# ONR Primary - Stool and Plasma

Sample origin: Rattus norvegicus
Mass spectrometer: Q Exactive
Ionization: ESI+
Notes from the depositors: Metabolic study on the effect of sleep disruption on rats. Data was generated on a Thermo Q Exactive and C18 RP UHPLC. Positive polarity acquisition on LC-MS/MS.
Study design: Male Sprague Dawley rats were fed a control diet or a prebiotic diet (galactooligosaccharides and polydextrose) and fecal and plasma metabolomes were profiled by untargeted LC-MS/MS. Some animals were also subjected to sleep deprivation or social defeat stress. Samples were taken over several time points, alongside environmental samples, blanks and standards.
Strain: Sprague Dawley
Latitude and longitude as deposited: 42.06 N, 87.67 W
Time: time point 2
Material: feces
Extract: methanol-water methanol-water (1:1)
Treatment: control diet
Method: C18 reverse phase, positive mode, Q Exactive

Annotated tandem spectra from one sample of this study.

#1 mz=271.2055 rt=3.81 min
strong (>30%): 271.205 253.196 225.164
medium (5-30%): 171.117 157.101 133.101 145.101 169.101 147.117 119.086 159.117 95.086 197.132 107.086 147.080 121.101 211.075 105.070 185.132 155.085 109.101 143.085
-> Composition C19H27O+; not identified further.
Peaks: 95.086: C7H11+ | 105.070: C8H9+ | 107.086: C8H11+ | 109.101: C8H13+ | 119.086: C9H11+ | 121.101: C9H13+ | 133.101: C10H13+ | 143.085: C11H11+ | 145.101: C11H13+ | 147.080: C10H11O+ | 147.117: C11H15+ | 155.085: C12H11+ | 157.101: C12H13+ | 159.117: C12H15+ | 169.101: C13H13+ | 171.117: C13H15+ | 185.132: C14H17+ | 197.132: C15H17+ | 225.164: C17H21+ | 253.196: C19H25+ | 271.205: precursor
Possible structures (probability): Dehydroepiandrosterone, CC12CCC3C(CC=C4CC(O)CCC43C)C1CCC2=O as [M+H-H2O]+, p=0.48 | CC12CCC3C(=CC=C4CCCCC43C)C1CCC2=O as [M+H]+, p=0.10 | CC12CCC3C(CC(O)C4=CCCCC43C)C1CCC2=O as [M+H-H2O]+, p=0.05 | CC1=CC2=CCC3C(CCC4(C)C(=O)CCC34)C2CC1 as [M+H]+, p=0.05 | Xylarilongipin A, CC12CCC3(CC1)C(=CC1OCC4(O)CCCC3(C)C14)C2 as [M+H-H2O]+, p=0.05 | other, p=0.27

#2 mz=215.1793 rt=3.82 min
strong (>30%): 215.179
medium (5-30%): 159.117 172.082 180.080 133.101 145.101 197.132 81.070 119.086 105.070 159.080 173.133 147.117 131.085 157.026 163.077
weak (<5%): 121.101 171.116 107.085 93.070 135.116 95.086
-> Composition C16H23+; not identified further.
Peaks: 81.070: C6H9+ | 93.070: C7H9+ | 95.086: C7H11+ | 105.070: C8H9+ | 107.085: C8H11+ | 119.086: C9H11+ | 121.101: C9H13+ | 131.085: C10H11+ | 133.101: C10H13+ | 135.116: C10H15+ | 145.101: C11H13+ | 147.117: C11H15+ | 159.117: C12H15+ | 173.133: C13H17+ | 215.179: precursor

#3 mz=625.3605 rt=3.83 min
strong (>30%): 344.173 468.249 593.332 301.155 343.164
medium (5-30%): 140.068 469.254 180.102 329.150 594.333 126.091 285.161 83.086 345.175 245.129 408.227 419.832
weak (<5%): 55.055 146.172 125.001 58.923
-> Likely formula C34H48N4O7 ([M+H]+, ion C34H49N4O7+).
Peaks: 55.055: C4H7+ | 83.086: C6H11+ | 126.091: C7H12NO+ | 180.102: C10H14NO2+ | 245.129: C14H17N2O2+ | 285.161: C17H21N2O2+ | 301.155: C17H21N2O3+ | 329.150: C18H21N2O4+ | 343.164: C16H25NO7+• | 344.173: C19H24N2O4+• | 468.249: C26H34N3O5+
